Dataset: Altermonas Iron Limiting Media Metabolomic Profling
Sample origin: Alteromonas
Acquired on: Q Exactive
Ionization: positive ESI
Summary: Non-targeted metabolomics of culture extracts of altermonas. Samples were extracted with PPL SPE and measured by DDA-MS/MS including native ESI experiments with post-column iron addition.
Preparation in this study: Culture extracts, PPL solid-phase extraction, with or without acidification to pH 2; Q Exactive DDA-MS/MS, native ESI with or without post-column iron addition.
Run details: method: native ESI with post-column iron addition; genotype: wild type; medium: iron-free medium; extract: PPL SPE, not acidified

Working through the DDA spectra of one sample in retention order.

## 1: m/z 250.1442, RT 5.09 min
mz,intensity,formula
250.1452,8,C14H20NO3+ precursor
232.1340,2,
226.9543,28,
222.1604,3,
209.1287,95,
208.9438,22,
204.1385,25,C13H18NO+ loss of CH2O2
203.9384,15,
186.0781,2,
185.9277,9,
181.1340,7,
166.0862,13,C9H12NO2+ loss of C5H8O
163.1229,3,
153.1388,14,
132.1021,48,C6H14NO2+
124.1124,3,
120.0811,17,C8H10N+
113.0714,4,
91.0548,46,C7H7+
86.0970,100,C5H12N+
Assignment: The ion is C14H20NO3+. Estimated probability 1.00.

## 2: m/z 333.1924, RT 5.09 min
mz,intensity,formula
333.1922,100,C17H25N4O3+ precursor
289.2024,6,C16H25N4O+ loss of CO2
287.1866,87,C16H23N4O+ loss of CH2O2
269.1760,8,C16H21N4+ loss of CH2O2 + H2O
268.8435,3,
220.1081,42,C11H14N3O2+
219.1241,13,C11H15N4O+
201.1136,3,
192.1132,43,C10H14N3O+
174.1026,16,C10H12N3+
147.0916,2,
121.9663,2,
Assignment: Ion C17H25N4O3+, likely [M+H]+ of C17H24N4O3; structure open. Class: Carboxylic acids and derivatives. Estimated probability 0.88.

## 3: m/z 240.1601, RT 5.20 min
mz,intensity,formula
240.1593,11,C13H22NO3+ precursor
199.1450,30,
194.1542,100,C12H20NO+ loss of CH2O2
194.0813,2,
171.1495,5,
166.1591,3,
164.0789,4,
154.1228,3,
138.0915,19,C8H12NO+
126.1280,5,C8H16N+
126.0917,4,
106.0373,3,
105.0337,2,
Assignment: Ion C13H22NO3+, likely [M+H]+ of C13H21NO3; structure open. Class: Carboxylic acids and derivatives. Estimated probability 0.92.

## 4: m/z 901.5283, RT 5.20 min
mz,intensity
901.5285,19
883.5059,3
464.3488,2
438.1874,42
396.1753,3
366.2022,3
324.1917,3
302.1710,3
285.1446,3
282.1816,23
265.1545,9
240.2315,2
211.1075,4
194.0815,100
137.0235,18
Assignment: No confident match or formula.

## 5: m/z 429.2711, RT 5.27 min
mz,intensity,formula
285.1808,66,C14H25N2O4+
271.1651,100,C13H23N2O4+
239.1754,12,C13H23N2O2+
233.1496,9,C10H21N2O4+
227.1390,3,
225.1597,16,C12H21N2O2+
219.1339,42,C9H19N2O4+
211.1803,3,
201.1234,9,C9H17N2O3+
197.1650,4,
195.1492,3,
183.1492,6,C10H19N2O+
175.1078,3,
173.1285,6,C8H17N2O2+
169.1335,3,
155.1179,10,C8H15N2O+
144.1019,10,C7H14NO2+
126.0914,6,C7H12NO+
118.0865,8,C5H12NO2+
112.1124,3,
98.0969,4,C6H12N+
86.0970,5,C5H12N+
Assignment: Ion C20H37N4O6+; neutral C20H36N4O6, RDBE 5; structure open.

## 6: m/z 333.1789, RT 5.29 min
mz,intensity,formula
333.1793,41,C16H26N2NaO4+ precursor
292.0667,5,
291.8585,8,
287.1870,17,
274.1412,18,C14H21NNaO3+ loss of C2H5NO
268.8435,15,
260.1257,33,C13H19NNaO3+ loss of C3H7NO
234.1489,8,C14H20NO2+ loss of C2H6NNaO2
230.1517,8,C13H21NNaO+
224.8985,10,
220.1332,100,C13H18NO2+
220.1095,4,
216.1365,10,C12H19NNaO+
206.8881,9,
192.1142,8,
188.1427,5,C13H18N+
186.1483,5,C10H20NO2+
174.1279,30,C12H16N+
121.9665,12,
112.1122,4,
91.0547,4,
86.0970,12,C5H12N+
Assignment: The ion is C16H26N2NaO4+. Another ion of the same compound would help confirm this. Estimated probability 0.96.

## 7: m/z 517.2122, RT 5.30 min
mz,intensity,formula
517.2122,100,C33H29N2O4+ precursor
502.1923,2,
499.2029,16,C33H27N2O3+ loss of H2O
481.1952,3,
471.2069,5,C32H27N2O2+ loss of CH2O2
463.2704,4,
455.2121,3,C32H27N2O+ loss of CH2O3
453.1967,19,C32H25N2O+ loss of CH2O2 + H2O
451.1773,5,C29H25NO4+•
442.1820,3,C31H24NO2+ loss of C2H5NO2
440.1860,2,C28H26NO4+ loss of C5H3N
438.1729,2,C31H22N2O+•
435.1859,9,C32H23N2+ loss of CH6O4
424.1708,4,C31H22NO+ loss of C2H7NO3
402.2092,2,
388.1567,2,C27H20N2O+•
386.1921,2,C29H24N+
385.1906,2,C25H25N2O2+
338.2568,2,
320.2445,2,
126.0223,2,
86.0971,4,C5H12N+
Assignment: Best formula C33H28N2O4 as [M+H]+; not identified further.

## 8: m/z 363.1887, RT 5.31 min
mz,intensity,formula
363.1889,100,C17H28N2NaO5+ precursor
340.0445,3,
322.0328,4,
319.1993,75,C16H28N2NaO3+ loss of CO2
317.1872,4,
304.1062,3,
304.0693,2,
294.0370,2,
278.0373,2,
277.1558,2,
276.0273,2,
264.1205,5,C12H19NNaO4+ loss of C5H9NO
258.0646,4,
250.1049,15,C11H17NNaO4+
220.1309,28,C11H19NNaO2+
206.1154,28,C10H17NNaO2+
184.1329,5,C10H18NO2+
120.0813,3,
118.0867,2,
86.0972,2,
86.0607,2,
85.0653,3,C5H9O+
Assignment: Ion C17H28N2NaO5+, likely [M+Na]+ of C17H28N2O5; structure open. Class: Carboxylic acids and derivatives. Estimated probability 0.93.
Candidates for C17H28N2O5 [M+Na]+, with the chance of each: 0.46 Perindoprilat, CCCC(NC(C)C(=O)N1C(C(=O)O)CC2CCCCC21)C(=O)O; 0.54 none of these

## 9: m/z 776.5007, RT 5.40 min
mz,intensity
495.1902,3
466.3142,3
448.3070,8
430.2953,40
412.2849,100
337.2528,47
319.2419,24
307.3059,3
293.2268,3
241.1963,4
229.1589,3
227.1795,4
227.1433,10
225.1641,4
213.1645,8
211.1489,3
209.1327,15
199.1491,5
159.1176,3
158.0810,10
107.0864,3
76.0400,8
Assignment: Unknown.

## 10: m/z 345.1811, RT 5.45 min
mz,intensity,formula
345.1807,14,C19H25N2O4+ precursor
289.1185,2,
280.8676,6,
266.0901,3,
232.0968,8,C13H14NO3+
226.8935,6,
208.8831,5,
186.0914,57,C12H12NO+
180.1020,11,C10H14NO2+
176.0708,4,
166.0863,4,C9H12NO2+
154.1225,5,C9H16NO+
152.1070,100,C9H14NO+
124.1122,2,
120.0810,14,C8H10N+
98.0605,4,
96.0448,9,C5H6NO+
86.0970,18,C5H12N+
86.0606,9,C4H8NO+
Assignment: Ion C19H25N2O4+, likely [M+H]+ of C19H24N2O4; structure open. Class: Carboxylic acids and derivatives. Estimated probability 0.84.

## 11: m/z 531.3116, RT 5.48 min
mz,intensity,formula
514.2822,19,C26H44NO7S+ loss of NH3
496.2731,92,C26H42NO6S+ loss of H2O + NH3
478.2629,83,C26H40NO5S+ loss of 2 H2O + NH3
460.2517,51,C26H38NO4S+ loss of H9NO3
378.1729,9,
371.2579,8,C24H35O3+
353.2475,33,
352.1579,5,
335.2370,100,
317.2267,39,
307.2416,8,
253.1581,15,
243.1382,6,C16H19O2+
235.1483,15,
227.1430,19,C16H19O+
211.1481,5,C16H19+
209.1331,9,C16H17+
208.0635,8,C7H14NO4S+
199.1484,6,C15H19+
157.1011,5,C12H13+
126.0223,20,C2H8NO3S+
86.0970,5,C5H12N+
Assignment: Ion C26H47N2O7S+, likely [M+NH4]+ of C26H43NO7S; structure open. Class: Steroids and steroid derivatives. Estimated probability 0.97.
Candidates for C26H43NO7S [M+NH4]+, with the chance of each: 0.44 7-oxo-taurodeoxycholate, CC(CCC(=O)NCCS(=O)(=O)O)C1CCC2C3C(=O)CC4CC(O)CCC4(C)C3CC(O)C12C; 0.56 none of these

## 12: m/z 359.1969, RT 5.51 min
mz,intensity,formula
359.1964,3,C20H27N2O4+ precursor
194.1177,19,C11H16NO2+
177.0884,4,
166.1227,100,C10H16NO+
110.0604,26,C6H8NO+
98.0605,5,C5H8NO+
82.0658,2,
Assignment: Best formula C20H26N2O4 as [M+H]+; not identified further.

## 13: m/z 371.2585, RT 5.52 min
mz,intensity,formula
371.2581,65,C24H35O3+ precursor
353.2474,100,C24H33O2+ loss of H2O
335.2369,56,C24H31O+ loss of 2 H2O
317.2264,18,C24H29+ loss of 3 H2O
311.2008,7,
307.2412,5,C23H31+ loss of CH2O2 + H2O
281.1901,5,
253.1586,6,C18H21O+
235.1483,6,
227.1431,9,
225.1634,6,C17H21+
223.1479,5,
211.1483,10,C16H19+
209.1326,7,
199.1483,7,C15H19+
197.1327,12,C15H17+
183.1168,5,C14H15+
159.1170,7,C12H15+
157.1012,9,C12H13+
145.1013,6,C11H13+
95.0861,6,C7H11+
93.0704,6,C7H9+
Assignment: Level 3: related to the [M+H-H2O]+ ion of Deoxycholic acid, CC(CCC(=O)O)C1CCC2C3CCC4CC(O)CCC4(C)C3CC(O)C12C, with -H4 (-4.0313 Da). That gives C24H35O3+. The formula is firmer than the structure.

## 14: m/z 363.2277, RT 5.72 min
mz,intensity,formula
327.2318,3,
299.2365,5,
232.1333,18,C14H18NO2+
204.1384,51,C13H18NO+
166.0864,3,
132.1021,10,C6H14NO2+
120.0811,100,C8H10N+
118.0865,3,
105.0340,3,
91.0547,3,
86.0970,62,C5H12N+
Assignment: Ion C20H31N2O4+, likely [M+H]+ of C20H30N2O4; structure open. Class: Carboxylic acids and derivatives. Estimated probability 1.00.

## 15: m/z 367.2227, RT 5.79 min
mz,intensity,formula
367.2232,69,C19H31N2O5+ precursor
349.2131,3,
321.2177,19,C18H29N2O3+ loss of CH2O2
237.9942,3,
236.1295,4,
229.1544,5,C11H21N2O3+
228.0345,5,
222.1489,34,C13H20NO2+
222.1135,3,
208.1334,100,C12H18NO2+
183.1499,3,
181.1344,3,
153.0909,19,C9H13O2+
139.0755,50,C8H11O2+
125.0964,11,C8H13O+
111.0808,43,C7H11O+
111.0447,9,C6H7O2+
109.1020,3,
95.0860,8,C7H11+
93.0704,8,C7H9+
86.0972,4,
81.0707,4,C6H9+
Assignment: Ion C19H31N2O5+, likely [M+H]+ of C19H30N2O5; structure open. Class: Carboxylic acids and derivatives. Estimated probability 0.86.

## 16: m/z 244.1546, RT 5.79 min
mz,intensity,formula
198.1489,28,C11H20NO2+ loss of CH2O2
170.1539,2,
132.1020,22,C6H14NO2+
86.0970,100,C5H12N+
85.0654,17,C5H9O+
Assignment: The ion is C12H22NO4+. Estimated probability 1.00.

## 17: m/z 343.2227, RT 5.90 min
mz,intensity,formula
198.1488,37,C11H20NO2+
184.1332,9,C10H18NO2+
170.1540,3,
132.1020,33,C6H14NO2+
118.0865,91,C5H12NO2+
86.0970,100,C5H12N+
85.0653,4,C5H9O+
Assignment: Ion C17H31N2O5+, likely [M+H]+ of C17H30N2O5; structure open. Class: Carboxylic acids and derivatives. Estimated probability 1.00.
Candidates for C17H30N2O5 [M+H]+, with the chance of each: 0.07 CC(C)CC(=O)C(=O)NC(CC(C)C)C(=O)NC(C(=O)O)C(C)C (in silico); 0.03 CCC(C)C(=O)C(=O)NC(CC(C)C)C(=O)NC(C(=O)O)C(C)C (in silico); 0.90 none of these

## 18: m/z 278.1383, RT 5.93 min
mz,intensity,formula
236.9386,8,
232.1332,9,C14H18NO2+ loss of CH2O2
231.9332,7,
213.9227,36,
203.9383,2,
201.9227,4,
183.9122,7,
169.9330,2,
166.0863,33,C9H12NO2+
132.1021,3,
120.0810,100,C8H10N+
86.0970,9,C5H12N+
85.0654,9,C5H9O+
Assignment: Ion C15H20NO4+, likely [M+H]+ of C15H19NO4; structure open. Estimated probability 0.95.
Candidates for C15H19NO4 [M+H]+, with the chance of each: 0.07 CC(C)CC(=O)C(=O)NC(Cc1ccccc1)C(=O)O (in silico); 0.05 2-(5-oxohexanoylamino)-3-phenylpropanoic acid, CC(=O)CCCC(=O)NC(Cc1ccccc1)C(=O)O; 0.88 none of these

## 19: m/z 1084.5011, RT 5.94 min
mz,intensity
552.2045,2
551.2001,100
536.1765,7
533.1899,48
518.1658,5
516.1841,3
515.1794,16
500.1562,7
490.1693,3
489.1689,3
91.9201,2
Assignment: Not annotated.

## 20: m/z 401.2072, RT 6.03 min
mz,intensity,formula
401.2055,97,C22H29N2O5+ precursor
355.2029,19,C21H27N2O3+ loss of CH2O2
304.2280,9,
289.1559,12,C16H21N2O3+
256.1334,40,C16H18NO2+
242.1411,6,
242.1178,100,C15H16NO2+
236.1660,5,
208.1690,21,C13H22NO+
208.1332,64,C12H18NO2+
187.0756,34,C12H11O2+
177.0889,11,
173.0600,65,C11H9O2+
163.0739,6,
159.0813,9,C11H11O+
145.0653,8,C10H9O+
139.0753,24,C8H11O2+
131.0863,14,C10H11+
117.0702,46,C9H9+
111.0810,21,C7H11O+
96.0817,6,C6H10N+
86.0973,6,C5H12N+
Assignment: Ion C22H29N2O5+, likely [M+H]+ of C22H28N2O5; structure open. Class: Carboxylic acids and derivatives. Estimated probability 0.82.

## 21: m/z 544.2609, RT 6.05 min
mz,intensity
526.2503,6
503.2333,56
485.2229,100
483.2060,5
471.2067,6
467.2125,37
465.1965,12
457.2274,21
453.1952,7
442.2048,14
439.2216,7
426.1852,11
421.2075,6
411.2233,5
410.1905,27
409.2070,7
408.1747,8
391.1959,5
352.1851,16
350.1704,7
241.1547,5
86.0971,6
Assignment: Unassigned.

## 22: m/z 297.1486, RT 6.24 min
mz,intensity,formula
279.1378,7,C19H19O2+ loss of H2O
251.1431,7,C18H19O+ loss of CH2O2
159.0806,100,C11H11O+
152.1072,3,
147.0806,7,C10H11O+
138.0913,5,
133.0649,13,C9H9O+
131.0857,17,C10H11+
117.0701,2,
105.0703,26,C8H9+
105.0340,3,
91.0547,3,
Assignment: The ion is C19H21O3+. Estimated probability 0.99.

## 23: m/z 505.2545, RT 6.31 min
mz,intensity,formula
505.2540,100,C22H43NaO9P+ precursor
487.2442,7,C22H41NaO8P+ loss of H2O
423.6993,4,
413.2076,14,
374.0956,4,
351.2516,6,C19H36NaO4+
311.2587,46,C19H35O3+
307.3260,4,
307.2983,5,C19H40NaO+
307.2699,4,
280.8673,4,
269.0407,5,C6H15NaO8P+
195.0033,84,C3H9NaO6P+
176.9929,36,C3H7NaO5P+
141.0554,4,C7H9O3+
137.0232,4,C7H5O3+
121.1021,4,C9H13+
109.1024,3,
95.0863,5,C7H11+
93.0704,5,C7H9+
83.0862,5,C6H11+
81.0702,5,C6H9+
Assignment: [M+Na]+ of LPG 16:1, C22H43O9P. Estimated probability 0.96.

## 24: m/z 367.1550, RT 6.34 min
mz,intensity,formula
349.1447,4,
303.1379,9,C21H19O2+ loss of CH2O2 + H2O
287.1436,7,C21H19O+ loss of CH4O4
285.1277,11,C21H17O+ loss of CH6O4
267.1164,2,
211.0757,10,C14H11O2+
199.0751,2,
196.0889,3,
183.0804,6,C13H11O+
177.0886,2,
174.1283,3,
171.0807,3,
157.0650,4,
155.0856,6,C12H11+
145.0652,2,
105.0704,100,C8H9+
105.0340,27,C7H5O+
91.0549,6,C7H7+
79.0550,2,
Assignment: Ion formula probably C22H23O5+. Estimated probability 0.56.

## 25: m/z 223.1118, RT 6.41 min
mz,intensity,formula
223.1116,47,C16H15O+ precursor
205.1014,17,C16H13+ loss of H2O
195.1131,9,
182.1176,7,
181.0976,4,
177.0547,2,
167.1064,5,
158.9386,2,
157.9349,5,
155.0606,3,
149.0235,11,
146.9805,3,
145.0650,100,C10H9O+ loss of C6H6
140.9613,2,
140.9283,4,
139.9241,12,
117.0702,13,C9H9+
105.0339,18,C7H5O+
84.0815,3,
Assignment: The ion is C16H15O+. Estimated probability 1.00.
